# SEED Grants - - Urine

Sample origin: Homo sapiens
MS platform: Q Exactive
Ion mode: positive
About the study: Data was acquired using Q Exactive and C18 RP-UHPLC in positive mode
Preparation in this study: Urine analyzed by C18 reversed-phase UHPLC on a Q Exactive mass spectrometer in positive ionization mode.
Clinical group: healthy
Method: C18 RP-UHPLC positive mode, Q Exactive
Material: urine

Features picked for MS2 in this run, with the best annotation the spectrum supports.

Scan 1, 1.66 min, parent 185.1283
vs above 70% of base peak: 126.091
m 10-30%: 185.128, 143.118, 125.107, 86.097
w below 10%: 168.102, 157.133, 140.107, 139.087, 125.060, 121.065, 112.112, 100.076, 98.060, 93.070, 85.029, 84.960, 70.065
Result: Ion formula C9H17N2O2+; adduct and structure open.
Annotated peaks: 86.097 C5H12N+ loss of C4H5NO2; 98.060 C5H8NO+ loss of C4H9NO; 100.076 C5H10NO+ loss of C4H7NO; 112.112 C7H14N+ loss of C2H3NO2; 121.065 C8H9O+ loss of CH8N2O; 125.107 C7H13N2+ loss of C2H4O2; 126.091 C7H12NO+ loss of C2H5NO; 140.107 C8H14NO+ loss of CH3NO; 143.118 C7H15N2O+ loss of C2H2O; 157.133 C8H17N2O+ loss of CO; 185.128 C9H17N2O2+ precursor

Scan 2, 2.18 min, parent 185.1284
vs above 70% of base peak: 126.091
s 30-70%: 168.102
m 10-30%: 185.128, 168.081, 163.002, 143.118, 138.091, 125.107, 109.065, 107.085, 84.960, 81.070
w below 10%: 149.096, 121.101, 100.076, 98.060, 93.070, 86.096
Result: Ion formula C9H17N2O2+; adduct and structure open.
Annotated peaks: 81.070 C6H9+; 86.096 C5H12N+ loss of C4H5NO2; 93.070 C7H9+ loss of C2H8N2O2; 98.060 C5H8NO+ loss of C4H9NO; 100.076 C5H10NO+ loss of C4H7NO; 107.085 C8H11+ loss of CH6N2O2; 109.065 C7H9O+ loss of C2H8N2O; 125.107 C7H13N2+ loss of C2H4O2; 126.091 C7H12NO+ loss of C2H5NO; 138.091 C8H12NO+ loss of CH5NO; 143.118 C7H15N2O+ loss of C2H2O; 168.102 C9H14NO2+ loss of NH3; 185.128 C9H17N2O2+ precursor

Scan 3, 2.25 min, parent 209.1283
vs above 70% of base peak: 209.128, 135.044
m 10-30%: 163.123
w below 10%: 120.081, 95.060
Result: Ion formula C11H17N2O2+; adduct and structure open.
Annotated peaks: 120.081 C8H10N+ loss of C3H7NO2; 135.044 C8H7O2+ loss of C3H10N2; 163.123 C10H15N2+ loss of CH2O2; 209.128 C11H17N2O2+ precursor

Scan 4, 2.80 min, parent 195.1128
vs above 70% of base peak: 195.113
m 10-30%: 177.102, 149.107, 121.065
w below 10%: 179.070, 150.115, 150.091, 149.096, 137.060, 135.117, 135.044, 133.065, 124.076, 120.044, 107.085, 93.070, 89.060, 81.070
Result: Ion formula C10H15N2O2+; adduct and structure open.
Annotated peaks: 81.070 C6H9+; 93.070 C7H9+; 107.085 C8H11+ loss of C2H4N2O2; 120.044 C7H6NO+ loss of C3H9NO; 121.065 C8H9O+ loss of C2H6N2O; 124.076 C7H10NO+ loss of C3H5NO; 133.065 C9H9O+ loss of CH6N2O; 135.044 C8H7O2+ loss of C2H8N2; 137.060 C8H9O2+ loss of C2H6N2; 149.107 C9H13N2+ loss of CH2O2; 150.091 C9H12NO+ loss of CH3NO; 150.115 C9H14N2+•; 177.102 C10H13N2O+ loss of H2O; 195.113 C10H15N2O2+ precursor

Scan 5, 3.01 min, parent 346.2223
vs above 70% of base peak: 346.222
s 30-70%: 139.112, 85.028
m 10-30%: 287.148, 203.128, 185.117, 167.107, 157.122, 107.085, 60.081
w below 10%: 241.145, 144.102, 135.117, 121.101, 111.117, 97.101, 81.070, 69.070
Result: [M+H]+ of CAR 10:1;O2, C17H31NO6 (rule-based lipid annotation).
Annotated peaks: 60.081 C3H10N+; 69.070 C5H9+; 81.070 C6H9+; 85.028 C4H5O2+; 97.101 C7H13+; 107.085 C8H11+; 111.117 C8H15+; 121.101 C9H13+; 135.117 C10H15+; 139.112 C9H15O+; 144.102 C7H14NO2+; 157.122 C9H17O2+; 167.107 C10H15O2+; 185.117 C10H17O3+; 203.128 C10H19O4+; 241.145 C13H21O4+; 287.148 C14H23O6+ loss of C3H9N; 346.222 C17H32NO6+ precursor

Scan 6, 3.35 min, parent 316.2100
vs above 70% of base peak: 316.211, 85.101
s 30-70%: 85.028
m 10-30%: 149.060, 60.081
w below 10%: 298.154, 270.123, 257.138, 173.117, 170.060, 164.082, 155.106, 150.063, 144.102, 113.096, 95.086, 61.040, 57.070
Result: Fragments are those of a acylcarnitine. Mass fits CAR 9:1;O, C16H29NO5, as [M+H]+.
Annotated peaks: 57.070 C4H9+; 60.081 C3H10N+; 85.028 C4H5O2+; 85.101 C6H13+; 95.086 C7H11+; 113.096 C7H13O+; 144.102 C7H14NO2+; 149.060 C9H9O2+; 155.106 C9H15O2+; 173.117 C9H17O3+; 257.138 C13H21O5+ loss of C3H9N; 316.211 C16H30NO5+ precursor

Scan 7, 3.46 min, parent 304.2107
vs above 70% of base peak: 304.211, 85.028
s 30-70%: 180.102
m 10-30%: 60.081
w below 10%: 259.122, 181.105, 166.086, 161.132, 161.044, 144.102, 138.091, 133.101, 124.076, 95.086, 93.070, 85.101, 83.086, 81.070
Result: Fragments are those of a acylcarnitine. Mass fits CAR 8:0;O, C15H29NO5, as [M+H]+.
Annotated peaks: 60.081 C3H10N+; 81.070 C6H9+; 83.086 C6H11+; 85.028 C4H5O2+; 85.101 C6H13+; 95.086 C7H11+; 124.076 C7H10NO+; 144.102 C7H14NO2+; 161.044 C6H9O5+; 166.086 C9H12NO2+; 304.211 C15H30NO5+ precursor

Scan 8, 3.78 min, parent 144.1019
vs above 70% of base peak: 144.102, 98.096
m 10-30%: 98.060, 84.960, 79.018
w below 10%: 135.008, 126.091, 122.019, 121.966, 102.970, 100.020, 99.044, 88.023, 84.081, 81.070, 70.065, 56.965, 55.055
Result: Ion formula C7H14NO2+; adduct and structure open.
Annotated peaks: 55.055 C4H7+ loss of C3H7NO2; 70.065 C4H8N+ loss of C3H6O2; 79.018 C5H3O+ loss of C2H11NO; 81.070 C6H9+ loss of CH5NO2; 84.081 C5H10N+ loss of C2H4O2; 98.060 C5H8NO+ loss of C2H6O; 98.096 C6H12N+ loss of CH2O2; 99.044 C5H7O2+ loss of C2H7N; 126.091 C7H12NO+ loss of H2O; 144.102 C7H14NO2+ precursor

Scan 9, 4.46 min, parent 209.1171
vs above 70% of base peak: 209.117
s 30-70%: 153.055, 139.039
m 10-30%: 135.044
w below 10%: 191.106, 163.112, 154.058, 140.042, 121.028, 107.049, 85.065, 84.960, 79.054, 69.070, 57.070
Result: Ion formula C12H17O3+; adduct and structure open.
Annotated peaks: 57.070 C4H9+; 121.028 C7H5O2+ loss of C5H12O; 135.044 C8H7O2+ loss of C4H10O; 139.039 C7H7O3+ loss of C5H10; 153.055 C8H9O3+ loss of C4H8; 209.117 C12H17O3+ precursor

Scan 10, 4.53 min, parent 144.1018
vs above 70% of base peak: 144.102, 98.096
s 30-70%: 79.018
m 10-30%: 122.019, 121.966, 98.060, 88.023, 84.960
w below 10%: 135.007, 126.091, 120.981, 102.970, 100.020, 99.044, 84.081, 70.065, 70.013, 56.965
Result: Ion formula C7H14NO2+; adduct and structure open.
Annotated peaks: 70.065 C4H8N+ loss of C3H6O2; 79.018 C5H3O+ loss of C2H11NO; 84.081 C5H10N+ loss of C2H4O2; 98.060 C5H8NO+ loss of C2H6O; 98.096 C6H12N+ loss of CH2O2; 99.044 C5H7O2+ loss of C2H7N; 126.091 C7H12NO+ loss of H2O; 144.102 C7H14NO2+ precursor

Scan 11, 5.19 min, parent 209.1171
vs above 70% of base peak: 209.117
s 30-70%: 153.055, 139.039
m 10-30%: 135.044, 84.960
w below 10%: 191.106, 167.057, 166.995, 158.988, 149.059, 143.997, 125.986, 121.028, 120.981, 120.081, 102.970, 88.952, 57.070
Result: Ion formula C12H17O3+; adduct and structure open.
Candidates for C12H16O3 [M+H]+, with the chance of each: 1-(2,4-dihydroxyphenyl)-3-methylpentan-1-one, CCC(C)CC(=O)c1ccc(O)cc1O 0.10; 1-(2,4-dihydroxyphenyl)-3,3-dimethylbutan-1-one, CC(C)(C)CC(=O)c1ccc(O)cc1O 0.03; none of these 0.87
Annotated peaks: 57.070 C4H9+; 121.028 C7H5O2+ loss of C5H12O; 135.044 C8H7O2+ loss of C4H10O; 139.039 C7H7O3+ loss of C5H10; 149.059 C9H9O2+ loss of C3H8O; 153.055 C8H9O3+ loss of C4H8; 209.117 C12H17O3+ precursor

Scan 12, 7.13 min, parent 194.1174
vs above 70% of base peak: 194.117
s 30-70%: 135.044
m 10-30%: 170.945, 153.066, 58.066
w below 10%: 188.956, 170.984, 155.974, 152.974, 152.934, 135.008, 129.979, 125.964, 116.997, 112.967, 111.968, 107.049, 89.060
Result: Ion formula C11H16NO2+; adduct and structure open.
Annotated peaks: 58.066 C3H8N+; 107.049 C7H7O+ loss of C4H9NO; 135.044 C8H7O2+ loss of C3H9N; 194.117 C11H16NO2+ precursor

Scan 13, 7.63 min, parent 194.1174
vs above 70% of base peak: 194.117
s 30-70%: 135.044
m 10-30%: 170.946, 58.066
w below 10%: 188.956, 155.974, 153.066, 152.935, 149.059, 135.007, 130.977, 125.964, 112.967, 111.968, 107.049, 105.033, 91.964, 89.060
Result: Ion formula C11H16NO2+; adduct and structure open.
Annotated peaks: 58.066 C3H8N+; 135.044 C8H7O2+ loss of C3H9N; 149.059 C9H9O2+ loss of C2H7N; 194.117 C11H16NO2+ precursor

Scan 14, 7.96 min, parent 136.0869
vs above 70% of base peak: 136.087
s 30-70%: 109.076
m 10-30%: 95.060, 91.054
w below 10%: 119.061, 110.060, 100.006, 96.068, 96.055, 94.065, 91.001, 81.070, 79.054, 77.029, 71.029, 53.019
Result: Ion formula C7H10N3+; adduct and structure open.
Annotated peaks: 79.054 C6H7+ loss of CH3N3; 81.070 C6H9+ loss of CHN3; 94.065 C6H8N+ loss of CH2N2; 95.060 C5H7N2+ loss of C2H3N; 96.055 C4H6N3+ loss of C3H4; 109.076 C6H9N2+ loss of HCN; 119.061 C7H7N2+ loss of NH3; 136.087 C7H10N3+ precursor

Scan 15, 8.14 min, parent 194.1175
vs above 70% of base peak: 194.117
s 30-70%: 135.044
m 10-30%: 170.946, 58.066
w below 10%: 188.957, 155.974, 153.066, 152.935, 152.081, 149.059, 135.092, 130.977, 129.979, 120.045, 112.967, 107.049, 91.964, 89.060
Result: Ion formula C11H16NO2+; adduct and structure open.
Annotated peaks: 58.066 C3H8N+; 107.049 C7H7O+ loss of C4H9NO; 135.044 C8H7O2+ loss of C3H9N; 194.117 C11H16NO2+ precursor

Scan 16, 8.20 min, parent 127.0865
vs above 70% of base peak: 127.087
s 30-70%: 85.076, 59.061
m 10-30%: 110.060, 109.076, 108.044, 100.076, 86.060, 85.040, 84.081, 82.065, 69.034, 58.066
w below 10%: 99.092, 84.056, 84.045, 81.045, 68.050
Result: Ion formula C6H11N2O+; adduct and structure open.
Annotated peaks: 58.066 C3H8N+ loss of C3H3NO; 59.061 C2H7N2+ loss of C4H4O; 68.050 C4H6N+ loss of C2H5NO; 69.034 C4H5O+ loss of C2H6N2; 81.045 C4H5N2+ loss of C2H6O; 82.065 C5H8N+ loss of CH3NO; 84.045 C4H6NO+ loss of C2H5N; 84.081 C5H10N+ loss of HNCO; 85.040 C3H5N2O+ loss of C3H6; 85.076 C4H9N2+ loss of C2H2O; 86.060 C4H8NO+ loss of C2H3N; 99.092 C5H11N2+ loss of CO; 100.076 C5H10NO+ loss of HCN; 109.076 C6H9N2+ loss of H2O; 110.060 C6H8NO+ loss of NH3; 127.087 C6H11N2O+ precursor

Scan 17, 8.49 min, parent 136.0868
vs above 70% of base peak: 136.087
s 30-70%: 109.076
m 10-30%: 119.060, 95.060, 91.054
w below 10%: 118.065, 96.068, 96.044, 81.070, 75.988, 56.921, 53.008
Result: Ion formula C7H10N3+; adduct and structure open.
Annotated peaks: 95.060 C5H7N2+ loss of C2H3N; 109.076 C6H9N2+ loss of HCN; 119.060 C7H7N2+ loss of NH3; 136.087 C7H10N3+ precursor

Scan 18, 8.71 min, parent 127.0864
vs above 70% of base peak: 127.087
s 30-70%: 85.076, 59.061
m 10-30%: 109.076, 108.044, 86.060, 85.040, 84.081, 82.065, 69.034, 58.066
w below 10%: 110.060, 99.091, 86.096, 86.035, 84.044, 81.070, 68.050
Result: Ion formula C6H11N2O+; adduct and structure open.
Annotated peaks: 58.066 C3H8N+ loss of C3H3NO; 59.061 C2H7N2+ loss of C4H4O; 68.050 C4H6N+ loss of C2H5NO; 69.034 C4H5O+ loss of C2H6N2; 82.065 C5H8N+ loss of CH3NO; 84.044 C4H6NO+ loss of C2H5N; 84.081 C5H10N+ loss of HNCO; 85.040 C3H5N2O+ loss of C3H6; 85.076 C4H9N2+ loss of C2H2O; 86.060 C4H8NO+ loss of C2H3N; 99.091 C5H11N2+ loss of CO; 109.076 C6H9N2+ loss of H2O; 110.060 C6H8NO+ loss of NH3; 127.087 C6H11N2O+ precursor

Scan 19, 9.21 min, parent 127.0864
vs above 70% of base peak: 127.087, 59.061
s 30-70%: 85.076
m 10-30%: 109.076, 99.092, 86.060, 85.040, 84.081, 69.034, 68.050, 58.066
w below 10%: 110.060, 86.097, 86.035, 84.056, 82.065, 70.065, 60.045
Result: Ion formula C6H11N2O+; adduct and structure open.
Annotated peaks: 58.066 C3H8N+ loss of C3H3NO; 59.061 C2H7N2+ loss of C4H4O; 60.045 C2H6NO+ loss of C4H5N; 68.050 C4H6N+ loss of C2H5NO; 69.034 C4H5O+ loss of C2H6N2; 82.065 C5H8N+ loss of CH3NO; 84.081 C5H10N+ loss of HNCO; 85.040 C3H5N2O+ loss of C3H6; 85.076 C4H9N2+ loss of C2H2O; 86.060 C4H8NO+ loss of C2H3N; 99.092 C5H11N2+ loss of CO; 109.076 C6H9N2+ loss of H2O; 110.060 C6H8NO+ loss of NH3; 127.087 C6H11N2O+ precursor

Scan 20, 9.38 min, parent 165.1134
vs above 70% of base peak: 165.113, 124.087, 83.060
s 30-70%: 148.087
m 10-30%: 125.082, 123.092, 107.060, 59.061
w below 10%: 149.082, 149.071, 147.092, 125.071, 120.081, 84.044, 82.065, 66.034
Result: Ion formula C8H13N4+; adduct and structure open.
Annotated peaks: 59.061 C2H7N2+; 66.034 C4H4N+ loss of C4H9N3; 83.060 C4H7N2+ loss of C4H6N2; 107.060 C6H7N2+ loss of C2H6N2; 123.092 C7H11N2+ loss of CH2N2; 124.087 C6H10N3+ loss of C2H3N; 125.082 C5H9N4+ loss of C3H4; 148.087 C8H10N3+ loss of NH3; 149.082 C7H9N4+ loss of CH4; 165.113 C8H13N4+ precursor

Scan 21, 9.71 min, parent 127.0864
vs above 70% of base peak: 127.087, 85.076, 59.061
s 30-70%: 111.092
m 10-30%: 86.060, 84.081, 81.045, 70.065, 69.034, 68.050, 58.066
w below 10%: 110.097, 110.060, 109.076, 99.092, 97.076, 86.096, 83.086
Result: Ion C6H11N2O+, likely [M+H]+ of C6H10N2O; structure open.
Annotated peaks: 58.066 C3H8N+ loss of C3H3NO; 59.061 C2H7N2+ loss of C4H4O; 68.050 C4H6N+ loss of C2H5NO; 69.034 C4H5O+ loss of C2H6N2; 70.065 C4H8N+ loss of C2H3NO; 81.045 C4H5N2+ loss of C2H6O; 84.081 C5H10N+ loss of HNCO; 85.076 C4H9N2+ loss of C2H2O; 86.060 C4H8NO+ loss of C2H3N; 97.076 C5H9N2+ loss of CH2O; 99.092 C5H11N2+ loss of CO; 109.076 C6H9N2+ loss of H2O; 110.060 C6H8NO+ loss of NH3; 127.087 C6H11N2O+ precursor

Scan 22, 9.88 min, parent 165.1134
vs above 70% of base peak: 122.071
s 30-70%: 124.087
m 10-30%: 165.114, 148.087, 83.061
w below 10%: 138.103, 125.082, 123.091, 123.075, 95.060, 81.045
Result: Ion formula C8H13N4+; adduct and structure open.
Annotated peaks: 83.061 C4H7N2+ loss of C4H6N2; 95.060 C5H7N2+ loss of C3H6N2; 122.071 C6H8N3+ loss of C2H5N; 124.087 C6H10N3+ loss of C2H3N; 125.082 C5H9N4+ loss of C3H4; 138.103 C7H12N3+ loss of HCN; 148.087 C8H10N3+ loss of NH3; 165.114 C8H13N4+ precursor

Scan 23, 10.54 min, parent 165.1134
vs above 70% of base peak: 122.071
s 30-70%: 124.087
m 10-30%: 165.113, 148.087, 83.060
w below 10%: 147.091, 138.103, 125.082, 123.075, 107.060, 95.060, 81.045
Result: Ion formula C8H13N4+; adduct and structure open.
Annotated peaks: 81.045 C4H5N2+ loss of C4H8N2; 83.060 C4H7N2+ loss of C4H6N2; 122.071 C6H8N3+ loss of C2H5N; 124.087 C6H10N3+ loss of C2H3N; 125.082 C5H9N4+ loss of C3H4; 138.103 C7H12N3+ loss of HCN; 148.087 C8H10N3+ loss of NH3; 165.113 C8H13N4+ precursor

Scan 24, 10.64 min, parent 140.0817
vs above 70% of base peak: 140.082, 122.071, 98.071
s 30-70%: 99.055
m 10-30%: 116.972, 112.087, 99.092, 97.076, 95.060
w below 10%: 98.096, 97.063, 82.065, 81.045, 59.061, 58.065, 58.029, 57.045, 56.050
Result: Ion formula C6H10N3O+; adduct and structure open. Class: Organonitrogen compounds.
Annotated peaks: 56.050 C3H6N+ loss of C3H4N2O; 57.045 C2H5N2+ loss of C4H5NO; 58.029 C2H4NO+ loss of C4H6N2; 58.065 C3H8N+ loss of C3H2N2O; 59.061 C2H7N2+ loss of C4H3NO; 82.065 C5H8N+ loss of CH2N2O; 95.060 C5H7N2+ loss of CH3NO; 97.076 C5H9N2+ loss of HNCO; 98.071 C4H8N3+ loss of C2H2O; 99.055 C4H7N2O+ loss of C2H3N; 112.087 C5H10N3+ loss of CO; 122.071 C6H8N3+ loss of H2O; 140.082 C6H10N3O+ precursor

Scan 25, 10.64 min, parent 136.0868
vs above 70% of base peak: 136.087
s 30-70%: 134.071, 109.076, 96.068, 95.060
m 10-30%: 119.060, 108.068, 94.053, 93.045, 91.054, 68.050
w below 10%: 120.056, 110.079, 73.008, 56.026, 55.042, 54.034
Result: Ion formula C7H10N3+; adduct and structure open.
Annotated peaks: 54.034 C3H4N+ loss of C4H6N2; 68.050 C4H6N+ loss of C3H4N2; 93.045 C5H5N2+ loss of C2H5N; 94.053 C5H6N2+•; 95.060 C5H7N2+ loss of C2H3N; 108.068 C6H8N2+•; 109.076 C6H9N2+ loss of HCN; 119.060 C7H7N2+ loss of NH3; 120.056 C6H6N3+ loss of CH4; 136.087 C7H10N3+ precursor

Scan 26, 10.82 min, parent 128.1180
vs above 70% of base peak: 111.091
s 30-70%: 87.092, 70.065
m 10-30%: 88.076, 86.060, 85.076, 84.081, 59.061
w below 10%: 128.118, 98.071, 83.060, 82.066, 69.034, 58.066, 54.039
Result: Ion formula C6H14N3+; adduct and structure open.
Annotated peaks: 58.066 C3H8N+ loss of C3H6N2; 59.061 C2H7N2+ loss of C4H7N; 70.065 C4H8N+ loss of C2H6N2; 83.060 C4H7N2+ loss of C2H7N; 84.081 C5H10N+ loss of CH4N2; 85.076 C4H9N2+ loss of C2H5N; 87.092 C4H11N2+ loss of C2H3N; 111.091 C6H11N2+ loss of NH3; 128.118 C6H14N3+ precursor

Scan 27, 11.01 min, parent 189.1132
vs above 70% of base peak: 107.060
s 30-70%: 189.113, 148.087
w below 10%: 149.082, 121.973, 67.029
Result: Ion formula C10H13N4+; adduct and structure open.
Annotated peaks: 67.029 C3H3N2+; 107.060 C6H7N2+ loss of C4H6N2; 148.087 C8H10N3+ loss of C2H3N; 149.082 C7H9N4+ loss of C3H4; 189.113 C10H13N4+ precursor

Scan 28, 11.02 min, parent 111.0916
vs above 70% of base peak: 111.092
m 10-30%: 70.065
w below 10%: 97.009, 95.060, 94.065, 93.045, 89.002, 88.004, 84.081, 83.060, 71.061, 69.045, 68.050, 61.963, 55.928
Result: Ion formula C6H11N2+; adduct and structure open.
Annotated peaks: 68.050 C4H6N+ loss of C2H5N; 69.045 C3H5N2+ loss of C3H6; 70.065 C4H8N+ loss of C2H3N; 71.061 C3H7N2+ loss of C3H4; 83.060 C4H7N2+ loss of C2H4; 94.065 C6H8N+ loss of NH3; 95.060 C5H7N2+ loss of CH4; 111.092 C6H11N2+ precursor

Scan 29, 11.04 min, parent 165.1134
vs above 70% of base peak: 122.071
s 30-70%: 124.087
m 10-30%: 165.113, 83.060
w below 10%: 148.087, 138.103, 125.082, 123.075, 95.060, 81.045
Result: Ion formula C8H13N4+; adduct and structure open.
Annotated peaks: 83.060 C4H7N2+ loss of C4H6N2; 95.060 C5H7N2+ loss of C3H6N2; 122.071 C6H8N3+ loss of C2H5N; 124.087 C6H10N3+ loss of C2H3N; 125.082 C5H9N4+ loss of C3H4; 138.103 C7H12N3+ loss of HCN; 148.087 C8H10N3+ loss of NH3; 165.113 C8H13N4+ precursor
